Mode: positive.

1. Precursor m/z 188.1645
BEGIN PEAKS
	76.040 / 2% "C2H6NO2+"
	81.070 / 1%
	86.097 / 15% "C5H12N+"
	88.076 / 5% "C4H10NO+"
	100.112 / 17% "C6H14N+ (C4H8O2 lost)"
	107.086 / 3% "C8H11+ (C2H11NO2 lost)"
	125.096 / 2% "C8H13O+ (C2H9NO lost)"
	128.070 / 1%
	128.107 / 1% "C7H14NO+ (C3H8O lost)"
	132.102 / 14% "C6H14NO2+ (C4H8 lost)"
	135.081 / 2%
	142.123 / 7% "C8H16NO+ (C2H6O lost)"
	142.159 / 33% "C9H20N+ (CH2O2 lost)"
	153.091 / 7%
	171.102 / 2%
	188.164 / 100% "precursor"
END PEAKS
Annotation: Likely formula C10H21NO2 ([M+H]+, ion C10H22NO2+). Likely class: Carboxylic acids and derivatives. Confidence 0.96. Elutes at 207 s.
Possible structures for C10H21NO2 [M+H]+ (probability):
  2-(dibutylamino)acetic acid, CCCCN(CCCC)CC(=O)O (36%)
  something else (64%)

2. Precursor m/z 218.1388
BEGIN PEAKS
	95.086 / 4% "C7H11+"
	99.044 / 26% "C5H7O2+"
	119.086 / 5% "C9H11+ (CH9NO4 lost)"
	123.080 / 9% "C8H11O+ (C2H9NO3 lost)"
	125.060 / 4%
	127.075 / 6% "C7H11O2+ (C3H9NO2 lost)"
	137.096 / 13% "C9H13O+ (CH7NO3 lost)"
	141.091 / 5% "C8H13O2+ (C2H7NO2 lost)"
	147.080 / 4% "C10H11O+ (H9NO3 lost)"
	155.107 / 14% "C9H15O2+ (CH5NO2 lost)"
	165.091 / 50% "C10H13O2+ (2 H2O + NH3 lost)"
	183.102 / 100% "C10H15O3+ (H2O + NH3 lost)"
	201.112 / 5% "C10H17O4+ (NH3 lost)"
END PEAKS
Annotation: Likely formula C10H16O4 ([M+NH4]+, ion C10H20NO4+). Confidence 0.98. Elutes at 187 s.
Possible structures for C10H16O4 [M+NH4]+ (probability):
  6,9-dioxo-decanoic acid, CC(=O)CCC(=O)CCCCC(=O)O (12%)
  something else (88%)

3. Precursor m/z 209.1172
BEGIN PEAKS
	79.054 / 19% "C6H7+"
	81.034 / 12% "C5H5O+"
	81.070 / 11% "C6H9+"
	83.049 / 13% "C5H7O+"
	83.086 / 25% "C6H11+"
	91.054 / 13% "C7H7+"
	93.070 / 28% "C7H9+"
	95.049 / 44% "C6H7O+"
	95.086 / 13% "C7H11+"
	97.028 / 20% "C5H5O2+"
	97.065 / 17% "C6H9O+"
	105.070 / 13% "C8H9+"
	107.049 / 17% "C7H7O+"
	107.086 / 30% "C8H11+"
	109.065 / 11% "C7H9O+"
	111.044 / 18% "C6H7O2+ (C6H10O lost)"
	112.076 / 10%
	116.079 / 13%
	117.070 / 10% "C9H9+ (C3H8O3 lost)"
	121.065 / 13% "C8H9O+ (C4H8O2 lost)"
	121.101 / 19%
	125.096 / 48% "C8H13O+ (C4H4O2 lost)"
	127.039 / 38% "C6H7O3+ (C6H10 lost)"
	131.086 / 29% "C10H11+ (C2H6O3 lost)"
	135.081 / 16% "C9H11O+ (C3H6O2 lost)"
	139.039 / 13% "C7H7O3+ (C5H10 lost)"
	145.101 / 29% "C11H13+ (CH2O2 + H2O lost)"
	149.060 / 14% "C9H9O2+ (C3H8O lost)"
	149.096 / 100% "C10H13O+ (C2H4O2 lost)"
	153.055 / 42% "C8H9O3+ (C4H8 lost)"
	157.050 / 24%
	163.075 / 13% "C10H11O2+ (C2H6O lost)"
	163.112 / 20% "C11H15O+ (CH2O2 lost)"
	173.096 / 11% "C12H13O+ (2 H2O lost)"
	191.106 / 34% "C12H15O2+ (H2O lost)"
	209.117 / 31% "precursor"
END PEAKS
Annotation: Ion formula C12H17O3+; adduct and structure open. Confidence 1.00. Elutes at 197 s.

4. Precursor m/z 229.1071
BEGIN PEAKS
	79.054 / 15% "C6H7+"
	81.070 / 9% "C6H9+"
	85.029 / 13% "C4H5O2+"
	91.054 / 10% "C7H7+"
	93.070 / 13% "C7H9+"
	95.049 / 25% "C6H7O+"
	95.086 / 16% "C7H11+"
	99.044 / 25% "C5H7O2+"
	101.060 / 26% "C5H9O2+"
	105.070 / 46% "C8H9+"
	107.049 / 15% "C7H7O+"
	107.086 / 8% "C8H11+"
	109.065 / 31% "C7H9O+"
	113.060 / 11% "C6H9O2+"
	119.086 / 10% "C9H11+"
	123.080 / 46% "C8H11O+"
	129.055 / 7% "C6H9O3+"
	133.065 / 35% "C9H9O+ (C2H8O4 lost)"
	133.101 / 9% "C10H13+ (CH4O5 lost)"
	135.044 / 9% "C8H7O2+ (C3H10O3 lost)"
	135.080 / 13% "C9H11O+ (C2H6O4 lost)"
	137.060 / 24% "C8H9O2+ (C3H8O3 lost)"
	147.080 / 9% "C10H11O+ (CH6O4 lost)"
	151.075 / 100% "C9H11O2+ (C2H6O3 lost)"
	155.070 / 14% "C8H11O3+ (C3H6O2 lost)"
	161.060 / 8% "C10H9O2+ (CH8O3 lost)"
	165.091 / 22% "C10H13O2+ (CH2O2 + H2O lost)"
	169.086 / 47% "C9H13O3+ (C2H4O2 lost)"
	169.122 / 7%
	175.075 / 7% "C11H11O2+ (3 H2O lost)"
	179.070 / 37% "C10H11O3+ (CH6O2 lost)"
	183.103 / 7% "C10H15O3+ (CH2O2 lost)"
	193.086 / 19% "C11H13O3+ (2 H2O lost)"
	197.081 / 14% "C10H13O4+ (CH4O lost)"
	211.097 / 24% "C11H15O4+ (H2O lost)"
	229.104 / 24%
END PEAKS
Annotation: Likely formula C11H16O5 ([M+H]+, ion C11H17O5+). Confidence 0.93. Elutes at 215 s.

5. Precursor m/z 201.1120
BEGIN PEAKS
	79.054 / 5% "C6H7+"
	81.070 / 11% "C6H9+"
	83.049 / 5% "C5H7O+"
	83.086 / 3%
	85.065 / 9% "C5H9O+"
	87.044 / 26% "C4H7O2+"
	91.054 / 5% "C7H7+"
	93.070 / 15% "C7H9+"
	95.049 / 9% "C6H7O+"
	95.086 / 25% "C7H11+"
	97.065 / 10% "C6H9O+"
	99.044 / 100% "C5H7O2+"
	105.070 / 4% "C8H9+ (C2H8O4 lost)"
	109.065 / 16% "C7H9O+ (C3H8O3 lost)"
	109.101 / 16% "C8H13+ (C2H4O4 lost)"
	111.044 / 5% "C6H7O2+ (C4H10O2 lost)"
	111.080 / 4% "C7H11O+ (C3H6O3 lost)"
	113.060 / 13% "C6H9O2+ (C4H8O2 lost)"
	115.039 / 10% "C5H7O3+ (C5H10O lost)"
	119.086 / 20% "C9H11+ (CH6O4 lost)"
	123.080 / 35% "C8H11O+ (C2H6O3 lost)"
	125.060 / 16% "C7H9O2+ (C3H8O2 lost)"
	127.075 / 22% "C7H11O2+ (C3H6O2 lost)"
	137.096 / 56% "C9H13O+ (CH2O2 + H2O lost)"
	141.055 / 3%
	141.091 / 15% "C8H13O2+ (C2H4O2 lost)"
	147.080 / 15% "C10H11O+ (3 H2O lost)"
	155.107 / 39% "C9H15O2+ (CH2O2 lost)"
	165.091 / 98% "C10H13O2+ (2 H2O lost)"
	183.102 / 69% "C10H15O3+ (H2O lost)"
END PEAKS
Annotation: Likely formula C10H16O4 ([M+H]+, ion C10H17O4+). Confidence 0.91. Elutes at 195 s.
Possible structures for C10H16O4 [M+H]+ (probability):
  6,9-dioxo-decanoic acid, CC(=O)CCC(=O)CCCCC(=O)O (31%)
  something else (69%)

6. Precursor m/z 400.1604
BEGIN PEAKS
	87.044 / 41% "C4H7O2+"
	89.060 / 20% "C4H9O2+"
	95.049 / 15% "C6H7O+"
	99.044 / 22% "C5H7O2+"
	103.039 / 41% "C4H7O3+"
	111.044 / 17% "C6H7O2+"
	213.092 / 15% "C14H13O2+"
	227.107 / 16% "C15H15O2+"
	229.123 / 17% "C15H17O2+"
	231.102 / 20% "C14H15O3+"
	245.118 / 15% "C15H17O3+"
	255.102 / 20% "C16H15O3+"
	257.118 / 21% "C16H17O3+"
	259.097 / 20% "C15H15O4+"
	273.112 / 35% "C16H17O4+"
	283.097 / 19% "C17H15O4+"
	291.087 / 15% "C15H15O6+"
	291.123 / 21% "C16H19O5+"
	301.107 / 53% "C17H17O5+ (CH9NO4 lost)"
	301.144 / 21%
	305.102 / 15% "C16H17O6+ (C2H9NO3 lost)"
	319.081 / 18% "C16H15O7+ (C2H11NO2 lost)"
	319.118 / 60% "C17H19O6+ (CH7NO3 lost)"
	329.102 / 29% "C18H17O6+ (H9NO3 lost)"
	329.139 / 20%
	337.091 / 18% "C16H17O8+ (C2H9NO lost)"
	337.129 / 36% "C17H21O7+ (CH5NO2 lost)"
	347.113 / 73% "C18H19O7+ (2 H2O + NH3 lost)"
	347.150 / 29%
	365.085 / 30%
	365.124 / 100% "C18H21O8+ (H2O + NH3 lost)"
	365.161 / 17%
	382.151 / 15% "C18H24NO8+ (H2O lost)"
	383.096 / 19%
	383.135 / 57% "C18H23O9+ (NH3 lost)"
	400.159 / 22% "precursor"
END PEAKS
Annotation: Ion formula C18H26NO9+; adduct and structure open. Confidence 1.00. Elutes at 198 s.

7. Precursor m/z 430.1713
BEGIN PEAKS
	81.034 / 17% "C5H5O+"
	83.049 / 11% "C5H7O+"
	87.044 / 33% "C4H7O2+"
	89.060 / 31% "C4H9O2+"
	95.049 / 29% "C6H7O+"
	99.044 / 33% "C5H7O2+"
	111.044 / 35% "C6H7O2+"
	113.060 / 22% "C6H9O2+"
	117.055 / 38% "C5H9O3+"
	125.060 / 16% "C7H9O2+"
	133.086 / 22% "C6H13O3+"
	141.055 / 24% "C7H9O3+"
	155.070 / 100% "C8H11O3+"
	173.081 / 15% "C8H13O4+"
	205.107 / 13% "C9H17O5+"
	257.117 / 13% "C16H17O3+"
	271.097 / 12% "C16H15O4+"
	285.112 / 17% "C17H17O4+"
	287.128 / 12% "C17H19O4+"
	289.107 / 14% "C16H17O5+"
	303.087 / 12% "C16H15O6+"
	303.123 / 18% "C17H19O5+"
	313.107 / 15% "C18H17O5+"
	331.118 / 36% "C18H19O6+ (CH9NO4 lost)"
	349.091 / 18% "C17H17O8+ (C2H11NO2 lost)"
	349.128 / 37% "C18H21O7+ (CH7NO3 lost)"
	359.113 / 24% "C19H19O7+ (H9NO3 lost)"
	359.150 / 11%
	367.102 / 14% "C17H19O9+ (C2H9NO lost)"
	367.140 / 20% "C18H23O8+ (CH5NO2 lost)"
	377.085 / 15%
	377.123 / 48% "C19H21O8+ (2 H2O + NH3 lost)"
	377.161 / 14%
	395.095 / 20%
	395.134 / 53% "C19H23O9+ (H2O + NH3 lost)"
	413.152 / 19%
END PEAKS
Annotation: Likely formula C19H24O10 ([M+NH4]+, ion C19H28NO10+). Confidence 0.98. Elutes at 205 s.

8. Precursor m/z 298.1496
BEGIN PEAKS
	103.039 / 16% "C4H7O3+"
	103.075 / 20% "C5H11O2+"
	117.055 / 100% "C5H9O3+"
	161.081 / 5% "C7H13O4+"
	223.118 / 7% "C9H19O6+ (C2H5NO2 lost)"
	235.118 / 4%
	281.123 / 3%
END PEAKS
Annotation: Ion formula C11H24NO8+; adduct and structure open. Likely class: Carboxylic acids and derivatives. Confidence 1.00. Elutes at 212 s.

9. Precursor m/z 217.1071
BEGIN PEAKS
	79.054 / 12% "C6H7+"
	81.070 / 7% "C6H9+"
	83.049 / 22% "C5H7O+"
	83.086 / 11% "C6H11+"
	85.065 / 8% "C5H9O+"
	89.060 / 8% "C4H9O2+"
	93.070 / 31% "C7H9+"
	95.049 / 10% "C6H7O+"
	97.065 / 18% "C6H9O+"
	101.060 / 17% "C5H9O2+"
	107.049 / 10% "C7H7O+"
	107.086 / 19% "C8H11+"
	109.101 / 10% "C8H13+"
	111.044 / 61% "C6H7O2+"
	111.080 / 36% "C7H11O+"
	121.065 / 18% "C8H9O+ (C2H8O4 lost)"
	123.080 / 10% "C8H11O+ (C2H6O4 lost)"
	125.060 / 72% "C7H9O2+ (C3H8O3 lost)"
	125.096 / 10% "C8H13O+ (C2H4O4 lost)"
	127.075 / 7% "C7H11O2+ (C3H6O3 lost)"
	129.055 / 22% "C6H9O3+ (C4H8O2 lost)"
	135.044 / 7% "C8H7O2+ (C2H10O3 lost)"
	135.080 / 64% "C9H11O+ (CH6O4 lost)"
	139.075 / 67% "C8H11O2+ (C2H6O3 lost)"
	149.060 / 10% "C9H9O2+ (CH8O3 lost)"
	153.091 / 60% "C9H13O2+ (CH2O2 + H2O lost)"
	155.070 / 100% "C8H11O3+ (C2H6O2 lost)"
	157.086 / 11% "C8H13O3+ (C2H4O2 lost)"
	163.076 / 10% "C10H11O2+ (3 H2O lost)"
	167.070 / 40% "C9H11O3+ (CH6O2 lost)"
	171.102 / 8% "C9H15O3+ (CH2O2 lost)"
	173.081 / 78% "C8H13O4+ (C2H4O lost)"
	181.086 / 46% "C10H13O3+ (2 H2O lost)"
	185.081 / 8% "C9H13O4+ (CH4O lost)"
	199.097 / 38% "C10H15O4+ (H2O lost)"
	217.108 / 62% "precursor"
END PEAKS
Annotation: Ion formula C10H17O5+; adduct and structure open. Confidence 0.98. Elutes at 216 s.

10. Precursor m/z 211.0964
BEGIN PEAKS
	79.054 / 30% "C6H7+"
	81.070 / 32% "C6H9+"
	91.054 / 17% "C7H7+"
	93.070 / 33% "C7H9+"
	95.049 / 47% "C6H7O+"
	95.086 / 52% "C7H11+"
	97.065 / 12% "C6H9O+"
	99.044 / 99% "C5H7O2+"
	99.092 / 14%
	101.042 / 14%
	105.070 / 92% "C8H9+"
	107.049 / 28% "C7H7O+"
	107.086 / 26% "C8H11+"
	109.065 / 45% "C7H9O+"
	109.101 / 12% "C8H13+"
	111.044 / 11% "C6H7O2+"
	119.086 / 17% "C9H11+ (C2H4O4 lost)"
	121.101 / 18%
	123.080 / 65% "C8H11O+ (C3H4O3 lost)"
	129.073 / 13%
	133.065 / 63% "C9H9O+ (C2H6O3 lost)"
	133.101 / 18% "C10H13+ (CH2O4 lost)"
	135.080 / 35% "C9H11O+ (C2H4O3 lost)"
	137.060 / 16% "C8H9O2+ (C3H6O2 lost)"
	147.080 / 22% "C10H11O+ (CH2O2 + H2O lost)"
	151.076 / 100% "C9H11O2+ (C2H4O2 lost)"
	151.112 / 16%
	153.091 / 13% "C9H13O2+ (C2H2O2 lost)"
	161.060 / 16% "C10H9O2+ (CH6O2 lost)"
	165.091 / 35% "C10H13O2+ (CH2O2 lost)"
	169.122 / 25%
	175.112 / 12%
	179.070 / 18% "C10H11O3+ (CH4O lost)"
	193.086 / 33% "C11H13O3+ (H2O lost)"
	193.123 / 11%
	211.096 / 52% "precursor"
END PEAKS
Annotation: Ion formula C11H15O4+; adduct and structure open. Confidence 1.00. Co-elutes with scan 4, which gives this ion as a fragment: possibly formed in the source. Elutes at 214 s.

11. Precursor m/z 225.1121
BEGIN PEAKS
	79.054 / 5% "C6H7+"
	81.070 / 9% "C6H9+"
	83.049 / 4% "C5H7O+"
	85.065 / 4% "C5H9O+"
	91.054 / 5% "C7H7+"
	93.070 / 5% "C7H9+"
	95.049 / 8% "C6H7O+"
	95.086 / 4%
	97.065 / 5% "C6H9O+"
	99.044 / 5% "C5H7O2+"
	105.070 / 7% "C8H9+"
	107.049 / 6% "C7H7O+"
	109.065 / 7% "C7H9O+"
	117.070 / 5% "C9H9+"
	119.086 / 11% "C9H11+"
	121.065 / 100% "C8H9O+"
	123.080 / 12% "C8H11O+"
	125.060 / 5% "C7H9O2+"
	127.039 / 4% "C6H7O3+ (C6H10O lost)"
	133.101 / 4% "C10H13+ (C2H4O4 lost)"
	137.096 / 11% "C9H13O+ (C3H4O3 lost)"
	143.086 / 4%
	147.080 / 14% "C10H11O+ (C2H6O3 lost)"
	149.096 / 8% "C10H13O+ (C2H4O3 lost)"
	151.075 / 5% "C9H11O2+ (C3H6O2 lost)"
	161.096 / 12% "C11H13O+ (CH2O2 + H2O lost)"
	163.112 / 5% "C11H15O+ (CH2O3 lost)"
	165.055 / 4%
	165.091 / 8% "C10H13O2+ (C2H4O2 lost)"
	179.106 / 30% "C11H15O2+ (CH2O2 lost)"
	183.113 / 8%
	189.091 / 6% "C12H13O2+ (2 H2O lost)"
	189.127 / 5%
	207.101 / 21% "C12H15O3+ (H2O lost)"
	207.137 / 7%
	225.113 / 7% "precursor"
END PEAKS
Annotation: Likely formula C12H16O4 ([M+H]+, ion C12H17O4+). Confidence 0.86. Elutes at 202 s.

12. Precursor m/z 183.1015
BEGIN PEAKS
	79.054 / 8% "C6H7+"
	81.034 / 4%
	81.070 / 22% "C6H9+"
	83.049 / 7% "C5H7O+"
	85.029 / 5% "C4H5O2+ (C6H10O lost)"
	85.065 / 8% "C5H9O+ (C5H6O2 lost)"
	91.054 / 8% "C7H7+ (C3H8O3 lost)"
	93.070 / 36% "C7H9+ (C3H6O3 lost)"
	95.049 / 12% "C6H7O+ (C4H8O2 lost)"
	95.086 / 39% "C7H11+ (C3H4O3 lost)"
	97.065 / 39% "C6H9O+ (C4H6O2 lost)"
	99.044 / 100% "C5H7O2+ (C5H8O lost)"
	101.060 / 4% "C5H9O2+ (C5H6O lost)"
	105.070 / 9% "C8H9+ (C2H6O3 lost)"
	107.086 / 4%
	109.065 / 20% "C7H9O+ (C3H6O2 lost)"
	109.101 / 22% "C8H13+ (C2H2O3 lost)"
	111.044 / 4% "C6H7O2+ (C4H8O lost)"
	113.060 / 5% "C6H9O2+ (C4H6O lost)"
	113.964 / 4%
	119.086 / 29% "C9H11+ (CH2O2 + H2O lost)"
	121.065 / 5% "C8H9O+ (C2H6O2 lost)"
	123.044 / 14% "C7H7O2+ (C3H8O lost)"
	123.080 / 72% "C8H11O+ (C2H4O2 lost)"
	125.060 / 75% "C7H9O2+ (C3H6O lost)"
	125.096 / 12% "C8H13O+ (C2H2O2 lost)"
	127.075 / 21% "C7H11O2+ (C3H4O lost)"
	137.060 / 10% "C8H9O2+ (C2H6O lost)"
	137.096 / 78% "C9H13O+ (CH2O2 lost)"
	141.091 / 13% "C8H13O2+ (C2H2O lost)"
	147.080 / 28% "C10H11O+ (2 H2O lost)"
	155.107 / 32% "C9H15O2+ (CO lost)"
	165.055 / 4%
	165.091 / 92% "C10H13O2+ (H2O lost)"
	168.060 / 17%
	183.101 / 56% "precursor"
END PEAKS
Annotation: Ion formula C10H15O3+; adduct and structure open. Confidence 1.00. Elutes at 200 s.

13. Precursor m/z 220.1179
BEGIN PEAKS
	79.054 / 24% "C6H7+"
	81.070 / 4%
	83.049 / 5% "C5H7O+"
	95.049 / 4% "C6H7O+"
	97.065 / 15% "C6H9O+"
	107.049 / 67% "C7H7O+"
	107.086 / 4%
	111.044 / 24% "C6H7O2+"
	115.075 / 4%
	121.101 / 4%
	125.060 / 36% "C7H9O2+ (C2H9NO3 lost)"
	125.096 / 4%
	129.055 / 5% "C6H9O3+ (C3H9NO2 lost)"
	135.044 / 100% "C8H7O2+ (CH11NO3 lost)"
	139.075 / 16% "C8H11O2+ (CH7NO3 lost)"
	139.112 / 4%
	143.070 / 20% "C7H11O3+ (C2H7NO2 lost)"
	149.097 / 3%
	153.055 / 41% "C8H9O3+ (CH9NO2 lost)"
	167.070 / 12% "C9H11O3+ (2 H2O + NH3 lost)"
	167.107 / 12%
	171.065 / 31% "C8H11O4+ (CH7NO lost)"
	174.127 / 4%
	185.081 / 47% "C9H13O4+ (H2O + NH3 lost)"
	185.118 / 7%
	202.123 / 22%
	202.966 / 4%
	203.092 / 19% "C9H15O5+ (NH3 lost)"
END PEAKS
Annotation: Likely formula C9H14O5 ([M+NH4]+, ion C9H18NO5+). Confidence 0.97. Elutes at 201 s.

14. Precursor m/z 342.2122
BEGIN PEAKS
	87.044 / 100% "C4H7O2+"
	89.060 / 28% "C4H9O2+"
	95.049 / 6% "C6H7O+"
	99.044 / 16% "C5H7O2+"
	103.039 / 32% "C4H7O3+"
	113.060 / 10% "C6H9O2+"
	117.055 / 8% "C5H9O3+"
	124.076 / 5%
	131.070 / 25% "C6H11O3+"
	133.086 / 14% "C6H13O3+"
	147.065 / 5% "C6H11O4+"
	167.093 / 5%
	175.096 / 8% "C8H15O4+"
	177.112 / 7% "C8H17O4+"
	189.091 / 5%
	200.139 / 7%
	214.976 / 7%
	215.106 / 5%
	219.123 / 5%
	243.102 / 6%
	261.111 / 12%
	278.103 / 9%
	279.086 / 6%
	279.144 / 5% "C12H23O7+ (C2H9NO lost)"
	289.107 / 11%
	295.893 / 27%
	296.113 / 5%
	297.154 / 22% "C12H25O8+ (C2H7N lost)"
	306.098 / 7%
	306.135 / 5%
	307.082 / 8%
	307.119 / 19%
	324.108 / 14%
	324.143 / 10%
	325.093 / 6%
	325.134 / 23%
END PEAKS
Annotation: Likely formula C14H28O8 ([M+NH4]+, ion C14H32NO8+). Confidence 0.94. Elutes at 185 s.

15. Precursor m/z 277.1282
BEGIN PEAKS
	79.054 / 6% "C6H7+"
	91.054 / 4%
	93.070 / 8% "C7H9+"
	95.049 / 17% "C6H7O+"
	97.065 / 4%
	107.086 / 6% "C8H11+"
	111.044 / 5% "C6H7O2+"
	117.070 / 24% "C9H9+"
	127.039 / 4%
	131.086 / 19% "C10H11+"
	135.080 / 24% "C9H11O+"
	139.039 / 26% "C7H7O3+"
	145.065 / 3%
	149.096 / 12% "C10H13O+"
	159.081 / 11% "C11H11O+"
	163.075 / 7% "C10H11O2+"
	177.091 / 100% "C11H13O2+"
	181.086 / 6% "C10H13O3+ (C2H8O4 lost)"
	187.075 / 6% "C12H11O2+ (H10O5 lost)"
	195.102 / 75% "C11H15O3+ (CH6O4 lost)"
	205.086 / 18% "C12H13O3+ (H8O4 lost)"
	223.097 / 34% "C12H15O4+ (3 H2O lost)"
	241.107 / 36% "C12H17O5+ (2 H2O lost)"
	259.116 / 7%
END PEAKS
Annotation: Likely formula C12H20O7 ([M+H]+, ion C12H21O7+). Confidence 0.99. Elutes at 192 s.

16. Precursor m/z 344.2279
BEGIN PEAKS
	87.044 / 9% "C4H7O2+"
	89.060 / 100% "C4H9O2+"
	101.060 / 7% "C5H9O2+"
	117.055 / 11% "C5H9O3+"
	133.086 / 73% "C6H13O3+"
	177.112 / 16% "C8H17O4+"
	189.091 / 3%
	217.087 / 4%
	235.097 / 4%
	239.149 / 4% "C10H23O6+"
	245.081 / 3%
	245.117 / 5%
	263.093 / 7%
	263.129 / 5%
	273.113 / 4%
	281.103 / 6%
	283.175 / 4%
	291.087 / 5%
	291.124 / 8%
	309.098 / 11%
	309.134 / 9%
	327.109 / 8%
	327.145 / 5%
	327.201 / 35% "C14H31O8+ (NH3 lost)"
	344.223 / 3%
END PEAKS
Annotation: heptaethylene glycol, OCCOCCOCCOCCOCCOCCOCCO or a close isomer (C14H30O8, [M+NH4]+). Confidence 0.90. Elutes at 205 s.
Possible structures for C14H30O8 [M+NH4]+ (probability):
  heptaethylene glycol, OCCOCCOCCOCCOCCOCCOCCO (15%)
  something else (85%)

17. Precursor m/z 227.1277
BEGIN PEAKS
	79.054 / 25% "C6H7+"
	81.034 / 26% "C5H5O+"
	81.070 / 20% "C6H9+"
	83.049 / 18% "C5H7O+"
	83.086 / 45% "C6H11+"
	91.054 / 23% "C7H7+"
	93.070 / 50% "C7H9+"
	95.049 / 56% "C6H7O+"
	95.086 / 51% "C7H11+"
	97.028 / 55% "C5H5O2+"
	97.065 / 21% "C6H9O+"
	99.044 / 26% "C5H7O2+"
	105.070 / 22% "C8H9+"
	107.049 / 26% "C7H7O+"
	107.086 / 58% "C8H11+"
	111.044 / 30% "C6H7O2+"
	111.080 / 24% "C7H11O+"
	117.070 / 17% "C9H9+"
	121.065 / 18% "C8H9O+"
	121.101 / 19%
	125.096 / 100% "C8H13O+"
	127.039 / 49% "C6H7O3+"
	129.091 / 24% "C7H13O2+ (C5H6O2 lost)"
	131.086 / 35% "C10H11+ (C2H8O4 lost)"
	135.080 / 17% "C9H11O+ (C3H8O3 lost)"
	139.039 / 25% "C7H7O3+ (C5H12O lost)"
	145.101 / 64% "C11H13+ (CH6O4 lost)"
	149.060 / 17% "C9H9O2+ (C3H10O2 lost)"
	149.096 / 52% "C10H13O+ (C2H6O3 lost)"
	153.055 / 42% "C8H9O3+ (C4H10O lost)"
	157.050 / 39% "C7H9O4+ (C5H10 lost)"
	163.112 / 31% "C11H15O+ (CH2O2 + H2O lost)"
	173.096 / 27% "C12H13O+ (3 H2O lost)"
	191.107 / 56% "C12H15O2+ (2 H2O lost)"
	209.117 / 62% "C12H17O3+ (H2O lost)"
	227.128 / 18% "precursor"
END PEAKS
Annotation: Ion formula C12H19O4+; adduct and structure open. Confidence 1.00. Elutes at 196 s.

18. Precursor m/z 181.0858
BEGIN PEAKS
	79.054 / 24% "C6H7+"
	81.070 / 13% "C6H9+"
	83.049 / 7% "C5H7O+ (C5H6O2 lost)"
	83.086 / 7% "C6H11+ (C4H2O3 lost)"
	91.054 / 14% "C7H7+ (C3H6O3 lost)"
	93.070 / 50% "C7H9+ (C3H4O3 lost)"
	95.049 / 10% "C6H7O+ (C4H6O2 lost)"
	95.068 / 3%
	95.086 / 7% "C7H11+ (C3H2O3 lost)"
	97.065 / 7% "C6H9O+ (C4H4O2 lost)"
	99.044 / 4%
	105.070 / 5% "C8H9+ (C2H4O3 lost)"
	107.049 / 11% "C7H7O+ (C3H6O2 lost)"
	107.086 / 28% "C8H11+ (C2H2O3 lost)"
	109.065 / 7% "C7H9O+ (C3H4O2 lost)"
	109.101 / 13% "C8H13+ (C2O3 lost)"
	111.044 / 10% "C6H7O2+ (C4H6O lost)"
	111.080 / 28% "C7H11O+ (C3H2O2 lost)"
	117.070 / 22% "C9H9+ (CH2O2 + H2O lost)"
	119.085 / 7% "C9H11+ (CH2O3 lost)"
	121.065 / 32% "C8H9O+ (C2H4O2 lost)"
	121.101 / 18%
	123.044 / 6% "C7H7O2+ (C3H6O lost)"
	123.080 / 24% "C8H11O+ (C2H2O2 lost)"
	125.060 / 6% "C7H9O2+ (C3H4O lost)"
	125.096 / 5% "C8H13O+ (C2O2 lost)"
	135.080 / 100% "C9H11O+ (CH2O2 lost)"
	135.116 / 6%
	137.096 / 4%
	139.075 / 37% "C8H11O2+ (C2H2O lost)"
	145.101 / 5%
	153.091 / 64% "C9H13O2+ (CO lost)"
	163.075 / 24% "C10H11O2+ (H2O lost)"
	163.112 / 9%
	163.123 / 5%
	181.086 / 39% "precursor"
END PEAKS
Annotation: Ion formula C10H13O3+; adduct and structure open. Confidence 1.00. Elutes at 218 s.

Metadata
Source given for the study: environmental samples
Mass spectrometer: Q Exactive
Study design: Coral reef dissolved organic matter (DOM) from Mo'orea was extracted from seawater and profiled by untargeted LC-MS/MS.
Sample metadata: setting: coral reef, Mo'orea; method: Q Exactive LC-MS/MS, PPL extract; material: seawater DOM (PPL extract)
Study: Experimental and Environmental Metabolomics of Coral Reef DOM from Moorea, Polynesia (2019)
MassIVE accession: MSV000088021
